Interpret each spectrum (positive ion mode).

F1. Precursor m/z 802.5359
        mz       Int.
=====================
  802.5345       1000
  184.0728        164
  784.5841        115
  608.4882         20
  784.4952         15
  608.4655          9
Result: phosphatidylcholine; PC 38:8; C46H76NO8P; [M+H]+. Eluted at 5.0 min.
Annotated peaks: m/z 184.0728 C5H15NO4P+ | m/z 802.5345 C46H77NO8P+ precursor

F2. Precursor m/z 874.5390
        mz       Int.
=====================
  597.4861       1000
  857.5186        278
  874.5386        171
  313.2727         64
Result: C45H81NO13P+; most likely C45H77O13P as [M+NH4]+. No structure assigned. Likely class: Glycerophospholipids. Eluted at 5.0 min.
Annotated peaks: m/z 313.2727 C19H37O3+ | m/z 857.5186 C45H78O13P+ | m/z 874.5386 C45H81NO13P+ precursor

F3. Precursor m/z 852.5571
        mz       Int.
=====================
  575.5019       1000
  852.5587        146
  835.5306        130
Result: C43H83NO13P+; most likely C43H79O13P as [M+NH4]+. No structure assigned. Likely class: Glycerophospholipids. Eluted at 5.4 min.
Annotated peaks: m/z 575.5019 C37H67O4+ | m/z 835.5306 C43H80O13P+ | m/z 852.5587 C43H83NO13P+ precursor

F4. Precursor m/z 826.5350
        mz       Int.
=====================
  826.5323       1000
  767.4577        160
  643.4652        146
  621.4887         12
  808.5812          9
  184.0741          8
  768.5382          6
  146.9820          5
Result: C46H78NNaO8P+; most likely C46H78NO8P as [M+Na]+. No structure assigned. Likely class: Glycerophospholipids. Eluted at 5.5 min.
Annotated peaks: m/z 767.4577 C43H69NaO8P+ | m/z 826.5323 C46H78NNaO8P+ precursor

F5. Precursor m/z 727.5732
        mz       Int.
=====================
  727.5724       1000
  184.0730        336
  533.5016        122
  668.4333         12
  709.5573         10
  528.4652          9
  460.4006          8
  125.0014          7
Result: Fragments are those of a sphingomyelin. Mass fits SM 36:3;O2, C41H79N2O6P, as [M+H]+. Only the total of carbons and double bonds is known. Eluted at 5.5 min.
Annotated peaks: m/z 184.0730 C5H15NO4P+ | m/z 533.5016 C34H65N2O2+ | m/z 727.5724 C41H80N2O6P+ precursor

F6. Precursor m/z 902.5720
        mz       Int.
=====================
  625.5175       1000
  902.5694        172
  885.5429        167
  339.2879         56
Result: C47H85NO13P+; most likely C47H81O13P as [M+NH4]+. No structure assigned. Likely class: Glycerophospholipids. Eluted at 5.5 min.
Annotated peaks: m/z 339.2879 C21H39O3+ | m/z 902.5694 C47H85NO13P+ precursor

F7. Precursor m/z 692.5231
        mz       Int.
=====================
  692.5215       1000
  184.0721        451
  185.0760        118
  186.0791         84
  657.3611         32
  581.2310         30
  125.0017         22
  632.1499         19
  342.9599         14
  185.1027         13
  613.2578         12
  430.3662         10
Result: Fragments are those of a phosphatidylcholine. Mass fits PC 29:0, C37H74NO8P, as [M+H]+. Eluted at 5.5 min.
Annotated peaks: m/z 184.0721 C9H12O4+• | m/z 692.5215 C37H75NO8P+ precursor

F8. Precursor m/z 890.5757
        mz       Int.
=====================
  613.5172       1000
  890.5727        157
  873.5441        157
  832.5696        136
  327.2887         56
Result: Lipid: PI 37:4 (C46H81O13P, [M+NH4]+). Eluted at 5.7 min.
Annotated peaks: m/z 327.2887 C20H39O3+ | m/z 613.5172 C40H69O4+ | m/z 832.5696 C44H83NO11P+ | m/z 873.5441 C46H82O13P+ | m/z 890.5727 C46H85NO13P+ precursor

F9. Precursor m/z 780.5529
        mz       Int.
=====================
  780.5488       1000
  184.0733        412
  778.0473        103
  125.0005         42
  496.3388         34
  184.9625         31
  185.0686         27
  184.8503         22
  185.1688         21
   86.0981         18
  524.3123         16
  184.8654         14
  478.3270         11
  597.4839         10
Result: phosphatidylcholine; PC 36:5; C44H78NO8P; [M+H]+. Eluted at 5.8 min.
Annotated peaks: m/z 125.0005 C2H6O4P+ | m/z 184.0733 C5H15NO4P+ | m/z 496.3388 C24H51NO7P+ | m/z 780.5488 C44H79NO8P+ precursor

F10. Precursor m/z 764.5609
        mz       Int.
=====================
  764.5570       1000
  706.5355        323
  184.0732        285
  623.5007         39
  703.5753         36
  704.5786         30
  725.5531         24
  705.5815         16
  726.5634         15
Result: ether phosphatidylcholine; PC O-36:6; C44H78NO7P; [M+H]+. Eluted at 5.9 min.
Annotated peaks: m/z 184.0732 C5H15NO4P+ | m/z 764.5570 C44H79NO7P+ precursor

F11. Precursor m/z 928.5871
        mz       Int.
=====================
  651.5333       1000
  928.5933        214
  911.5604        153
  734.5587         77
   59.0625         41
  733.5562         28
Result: phosphatidylinositol; PI 40:6; C49H83O13P; [M+NH4]+. Sum composition; the individual chains are not resolved. Eluted at 6.0 min.
Annotated peaks: m/z 734.5587 C43H76NO8+ | m/z 911.5604 C49H84O13P+ | m/z 928.5933 C49H87NO13P+ precursor

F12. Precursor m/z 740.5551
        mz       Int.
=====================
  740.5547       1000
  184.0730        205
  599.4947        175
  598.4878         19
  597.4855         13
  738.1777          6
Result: ether phosphatidylcholine; PC O-34:4; C42H78NO7P; [M+H]+. Sum composition; the individual chains are not resolved. Eluted at 6.0 min.
Annotated peaks: m/z 184.0730 C5H15NO4P+ | m/z 740.5547 C42H79NO7P+ precursor

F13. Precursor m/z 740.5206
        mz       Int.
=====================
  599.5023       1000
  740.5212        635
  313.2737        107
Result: The ion is C41H75NO8P+. Likely class: Glycerophospholipids. Eluted at 6.4 min.
Annotated peaks: m/z 313.2737 C19H37O3+ | m/z 599.5023 C39H67O4+ | m/z 740.5212 C41H75NO8P+ precursor

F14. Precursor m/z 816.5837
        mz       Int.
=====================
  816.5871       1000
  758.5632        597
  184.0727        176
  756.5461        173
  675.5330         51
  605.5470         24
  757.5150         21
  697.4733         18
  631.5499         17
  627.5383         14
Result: C48H83NO7P+; most likely C48H82NO7P as [M+H]+. No structure assigned. Likely class: Glycerophospholipids. Eluted at 6.6 min.
Annotated peaks: m/z 184.0727 C5H15NO4P+ | m/z 605.5470 C39H73O4+ | m/z 756.5461 C46H77O6P+• | m/z 758.5632 C46H79O6P+• | m/z 816.5871 C48H83NO7P+ precursor

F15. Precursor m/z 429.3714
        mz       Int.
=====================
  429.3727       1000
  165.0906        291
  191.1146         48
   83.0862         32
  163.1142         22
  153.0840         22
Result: The ion is C29H49O2+. Eluted at 6.6 min.
Annotated peaks: m/z 83.0862 C6H11+ | m/z 165.0906 C10H13O2+ | m/z 429.3727 C29H49O2+ precursor

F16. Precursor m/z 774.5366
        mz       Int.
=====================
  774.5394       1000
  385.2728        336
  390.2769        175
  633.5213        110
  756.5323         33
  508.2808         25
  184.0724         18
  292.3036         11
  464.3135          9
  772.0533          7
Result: The ion is C45H77NO7P+. Likely class: Glycerophospholipids. Eluted at 6.7 min.
Annotated peaks: m/z 184.0724 C5H15NO4P+ | m/z 508.2808 C27H43NO6P+ | m/z 756.5323 C45H75NO6P+ | m/z 774.5394 C45H77NO7P+ precursor

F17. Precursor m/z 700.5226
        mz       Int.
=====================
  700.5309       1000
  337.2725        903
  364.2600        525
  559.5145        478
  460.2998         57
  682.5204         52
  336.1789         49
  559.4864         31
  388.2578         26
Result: The ion is C39H75NO7P+. Likely class: Glycerophospholipids. Eluted at 6.8 min.
Annotated peaks: m/z 337.2725 C21H37O3+ | m/z 364.2600 C18H39NO4P+ | m/z 682.5204 C39H73NO6P+ | m/z 700.5309 C39H75NO7P+ precursor

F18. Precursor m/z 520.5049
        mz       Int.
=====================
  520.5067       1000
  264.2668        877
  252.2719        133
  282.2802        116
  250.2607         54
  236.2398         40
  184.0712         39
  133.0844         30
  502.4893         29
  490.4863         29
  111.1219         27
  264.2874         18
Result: Head-group and chain ions give ceramide: Cer 18:1;O2/16:0, C34H67NO3, [M+H-H2O]+. Eluted at 6.9 min.
Annotated peaks: m/z 282.2802 C18H36NO+ | m/z 520.5067 C34H66NO2+ precursor

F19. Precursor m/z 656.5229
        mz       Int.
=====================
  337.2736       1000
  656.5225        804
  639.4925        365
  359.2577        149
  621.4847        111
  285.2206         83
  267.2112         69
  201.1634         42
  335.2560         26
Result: DG 18:2_20:5, C41H66O5, [M+NH4]+; diacylglycerol by its class-specific fragments. Double-bond positions are not determined. Eluted at 6.9 min.
Annotated peaks: m/z 201.1634 C15H21+ | m/z 267.2112 C20H27+ | m/z 285.2206 C20H29O+ | m/z 337.2736 C21H37O3+ | m/z 359.2577 C23H35O3+ | m/z 621.4847 C41H65O4+ | m/z 656.5225 C41H70NO5+ precursor

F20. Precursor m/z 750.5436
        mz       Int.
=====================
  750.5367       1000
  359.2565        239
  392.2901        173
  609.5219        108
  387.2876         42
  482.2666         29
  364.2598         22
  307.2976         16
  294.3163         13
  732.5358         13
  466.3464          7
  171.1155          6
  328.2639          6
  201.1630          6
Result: Tentative: PE O-38:6 (C43H76NO7P, [M+H]+). Class: ether phosphatidylethanolamine. Eluted at 7.0 min.
Annotated peaks: m/z 201.1630 C15H21+ | m/z 294.3163 C20H40N+ | m/z 359.2565 C23H35O3+ | m/z 364.2598 C18H39NO4P+ | m/z 387.2876 C25H39O3+ | m/z 482.2666 C25H41NO6P+ | m/z 750.5367 C43H77NO7P+ precursor

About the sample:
Organism: Mus musculus
Genotype: db/db diabetic
Method: positive ion mode
Health: diabetic
Material: Plasma
Dataset: Metabolomics Workbench ST000667 - GNPS - Diabetic Microvascular Plasma/Tissue Comparison
